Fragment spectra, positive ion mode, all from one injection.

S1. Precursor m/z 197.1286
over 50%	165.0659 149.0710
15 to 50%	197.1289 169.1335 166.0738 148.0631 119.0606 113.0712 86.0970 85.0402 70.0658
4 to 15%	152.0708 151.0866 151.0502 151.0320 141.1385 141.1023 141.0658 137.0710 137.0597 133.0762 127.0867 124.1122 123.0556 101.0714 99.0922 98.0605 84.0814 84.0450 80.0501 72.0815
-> Main product ions: 169.1335 C9H17N2O+, 149.0710 C8H9N2O+. Composition C10H17N2O2+; not identified further. tR 448 s.

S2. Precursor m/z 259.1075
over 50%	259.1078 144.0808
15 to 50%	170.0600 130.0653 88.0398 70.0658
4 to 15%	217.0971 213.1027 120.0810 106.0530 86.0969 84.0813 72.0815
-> Peaks explained: 170.0600 C11H8NO+, 144.0808 C10H10N+, 130.0653 C9H8N+, 120.0810 C8H10N+, 88.0398 C3H6NO2+, 70.0658 C4H8N+. Composition C14H15N2O3+; not identified further. tR 449 s.

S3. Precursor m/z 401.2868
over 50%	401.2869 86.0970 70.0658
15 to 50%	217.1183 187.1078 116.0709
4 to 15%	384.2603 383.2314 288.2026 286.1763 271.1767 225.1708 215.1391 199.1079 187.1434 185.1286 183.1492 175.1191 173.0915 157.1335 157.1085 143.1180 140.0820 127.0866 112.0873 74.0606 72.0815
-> Fragment formulas: 217.1183 C9H17N2O4+, 86.0970 C5H12N+, 70.0658 C4H8N+. Ion C18H37N6O4+, likely [M+H]+ of C18H36N6O4; structure open. tR 451 s.

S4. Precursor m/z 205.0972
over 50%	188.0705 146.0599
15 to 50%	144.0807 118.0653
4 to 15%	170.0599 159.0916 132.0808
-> Losses: H3N (ammonia) to 188.0705. Neutral formula C11H12N2O2 ([M+H]+); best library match Tryptophan, SMILES c1ccc2c(CC(N)C(=O)O)c[nH]c2c1. The isomer O=C(O)CNCc1c[nH]c2ccccc12 fits about as well. tR 453 s.

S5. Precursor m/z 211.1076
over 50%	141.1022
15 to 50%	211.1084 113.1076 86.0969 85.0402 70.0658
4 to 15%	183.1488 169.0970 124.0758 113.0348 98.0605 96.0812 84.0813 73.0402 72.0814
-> Fragments: 141.1022 C7H13N2O+, 85.0402 C3H5N2O+. Composition C10H15N2O3+; not identified further. tR 458 s.

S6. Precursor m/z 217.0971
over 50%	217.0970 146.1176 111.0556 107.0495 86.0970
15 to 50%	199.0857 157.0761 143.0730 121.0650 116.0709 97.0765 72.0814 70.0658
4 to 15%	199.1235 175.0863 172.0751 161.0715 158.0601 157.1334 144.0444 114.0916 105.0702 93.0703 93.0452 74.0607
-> Assigned ions: 111.0556 C5H7N2O+, 107.0495 C7H7O+. Ion C12H13N2O2+, likely [M+H]+ of C12H12N2O2; structure open. tR 464 s.

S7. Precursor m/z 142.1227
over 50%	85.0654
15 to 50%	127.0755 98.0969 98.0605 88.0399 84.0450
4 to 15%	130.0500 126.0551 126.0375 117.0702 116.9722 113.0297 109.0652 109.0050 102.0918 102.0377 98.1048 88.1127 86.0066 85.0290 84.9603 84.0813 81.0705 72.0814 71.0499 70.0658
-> Peaks explained: 98.0969 C6H12N+, 98.0605 C5H8NO+, 85.0654 C5H9O+. Composition C8H16NO+; not identified further. tR 467 s.

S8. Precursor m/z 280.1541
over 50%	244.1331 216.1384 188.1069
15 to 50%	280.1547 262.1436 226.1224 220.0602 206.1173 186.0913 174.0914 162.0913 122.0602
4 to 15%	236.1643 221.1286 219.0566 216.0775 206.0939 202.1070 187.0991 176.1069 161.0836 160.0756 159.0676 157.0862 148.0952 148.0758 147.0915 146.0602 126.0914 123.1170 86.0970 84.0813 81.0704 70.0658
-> Assigned ions: 262.1436 C15H20NO3+, 244.1331 C15H18NO2+, 216.1384 C14H18NO+, 188.1069 C12H14NO+, 186.0913 C12H12NO+, 162.0913 C10H12NO+. Composition C15H22NO4+; not identified further. tR 470 s.

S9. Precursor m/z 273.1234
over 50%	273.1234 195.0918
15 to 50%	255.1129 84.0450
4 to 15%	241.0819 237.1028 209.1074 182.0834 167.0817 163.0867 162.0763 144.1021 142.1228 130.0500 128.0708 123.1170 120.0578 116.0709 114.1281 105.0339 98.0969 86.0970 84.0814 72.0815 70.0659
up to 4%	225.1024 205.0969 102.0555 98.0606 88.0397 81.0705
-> Peaks explained: 195.0918 C13H11N2+, 84.0450 C4H6NO+. Ion C15H17N2O3+, likely [M+H]+ of C15H16N2O3; structure open. tR 471 s.
Structure candidates for C15H16N2O3 [M+H]+, most likely first: 4-(9H-Pyrido[3,4-b]indol-1-yl)-1,2,4-butanetriol, OCC(O)CC(O)c1nccc2c1[nH]c1ccccc12 0.08; OCC(O)C(O)Cc1nccc2c1[nH]c1ccccc12 (in silico) 0.03; something else 0.89

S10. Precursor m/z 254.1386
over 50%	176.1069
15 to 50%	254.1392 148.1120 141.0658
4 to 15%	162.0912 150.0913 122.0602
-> Fragment formulas: 176.1069 C11H14NO+, 162.0912 C10H12NO+, 150.0913 C9H12NO+, 148.1120 C10H14N+, 122.0602 C7H8NO+. Ion C13H20NO4+, likely [M+H]+ of C13H19NO4; structure open. Class: Carboxylic acids and derivatives. tR 472 s.

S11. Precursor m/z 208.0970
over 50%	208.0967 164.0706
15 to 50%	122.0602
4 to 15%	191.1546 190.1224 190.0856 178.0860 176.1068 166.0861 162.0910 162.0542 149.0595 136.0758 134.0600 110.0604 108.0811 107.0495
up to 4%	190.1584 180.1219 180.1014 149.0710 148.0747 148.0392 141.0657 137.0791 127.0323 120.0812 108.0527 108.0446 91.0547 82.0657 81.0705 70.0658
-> Main product ions: 190.0856 C11H12NO2+, 164.0706 C9H10NO2+, 136.0758 C8H10NO+, 122.0602 C7H8NO+. Composition C11H14NO3+; not identified further. tR 473 s.

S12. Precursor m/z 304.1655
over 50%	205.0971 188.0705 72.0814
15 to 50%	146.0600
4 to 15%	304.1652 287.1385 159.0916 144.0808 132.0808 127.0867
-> Peaks explained: 205.0971 C11H13N2O2+, 188.0705 C11H10NO2+, 72.0814 C4H10N+. Neutral formula C16H21N3O3 ([M+H]+); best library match Val-trp, SMILES CC(C)C(N)C(=O)NC(Cc1c[nH]c2ccccc12)C(=O)O. tR 473 s.

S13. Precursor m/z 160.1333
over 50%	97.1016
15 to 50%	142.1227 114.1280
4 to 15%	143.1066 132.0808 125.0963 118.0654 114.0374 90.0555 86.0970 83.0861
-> Fragment formulas: 114.1280 C7H16N+, 97.1016 C7H13+. Composition C8H18NO2+; not identified further. tR 473 s.

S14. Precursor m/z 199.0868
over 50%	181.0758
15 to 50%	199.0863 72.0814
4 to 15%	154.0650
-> Main product ions: 181.0758 C12H9N2+, 154.0650 C11H8N+. Ion C12H11N2O+, likely [M+H]+ of C12H10N2O; structure open. tR 474 s.
Structure candidates for C12H10N2O [M+H]+, most likely first: OCc1nccc2c1[nH]c1ccccc12 0.18; 9H-pyrido[3,4-b]indol-3-ylmethanol, OCc1cc2c(cn1)[nH]c1ccccc12 0.09; something else 0.73

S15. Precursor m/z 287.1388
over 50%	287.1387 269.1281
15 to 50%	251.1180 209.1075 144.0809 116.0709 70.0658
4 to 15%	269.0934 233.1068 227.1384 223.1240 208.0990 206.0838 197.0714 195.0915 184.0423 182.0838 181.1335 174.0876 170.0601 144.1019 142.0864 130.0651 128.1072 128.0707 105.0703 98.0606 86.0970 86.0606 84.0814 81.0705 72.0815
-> Assigned ions: 269.1281 C16H17N2O2+, 209.1075 C14H13N2+, 116.0709 C5H10NO2+, 70.0658 C4H8N+. Ion C16H19N2O3+, likely [M+H]+ of C16H18N2O3; structure open. tR 474 s.

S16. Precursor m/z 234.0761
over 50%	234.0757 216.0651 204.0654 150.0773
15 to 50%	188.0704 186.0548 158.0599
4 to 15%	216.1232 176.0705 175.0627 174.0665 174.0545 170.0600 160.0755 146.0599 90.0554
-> Composition C12H12NO4+; not identified further. tR 474 s.

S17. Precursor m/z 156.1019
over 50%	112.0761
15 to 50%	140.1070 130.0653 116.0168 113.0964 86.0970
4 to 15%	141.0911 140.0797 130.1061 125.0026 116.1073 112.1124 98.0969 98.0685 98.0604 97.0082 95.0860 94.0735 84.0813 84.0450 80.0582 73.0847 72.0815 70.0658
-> Fragment formulas: 113.0964 C7H13O+, 112.0761 C6H10NO+, 86.0970 C5H12N+. Composition C8H14NO2+; not identified further. tR 477 s.

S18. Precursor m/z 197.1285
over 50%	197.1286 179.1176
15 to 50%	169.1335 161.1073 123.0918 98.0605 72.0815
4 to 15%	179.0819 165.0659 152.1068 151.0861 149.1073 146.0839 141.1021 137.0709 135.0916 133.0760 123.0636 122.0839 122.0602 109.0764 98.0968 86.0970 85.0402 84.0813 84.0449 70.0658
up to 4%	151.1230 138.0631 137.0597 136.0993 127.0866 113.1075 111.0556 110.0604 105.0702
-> Fragment formulas: 179.1176 C10H15N2O+, 123.0918 C7H11N2+, 72.0815 C4H10N+. Composition C10H17N2O2+; not identified further. tR 477 s.

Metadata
Sample origin: Streptomyces sp. 11-1-2
Acquired on: Q Exactive
Preparation in this study: Agar plate cultures extracted with ethyl acetate, dried, redissolved in methanol; Vanquish UHPLC, C18 column, water/acetonitrile with formic acid gradient, Q Exactive Orbitrap, mixed polarity mode.
Study design: Streptomyces sp. 11-1-2, a potato scab pathogen, was cultured on two nutrient-rich agar media to profile its specialized metabolites, including the phytotoxins nigericin and geldanamycin. Extracts from strain cultures were compared with medium-only controls.
Run details: genotype: wild type; time: 14 days; material: agar culture ethyl acetate extract; strain: 11-1-2; medium: yeast extract-malt extract-starch agar
Title: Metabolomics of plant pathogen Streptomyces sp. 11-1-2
Tags: Streptomyces, Phytotoxin, Plant pathogen, metabolomics
Accession: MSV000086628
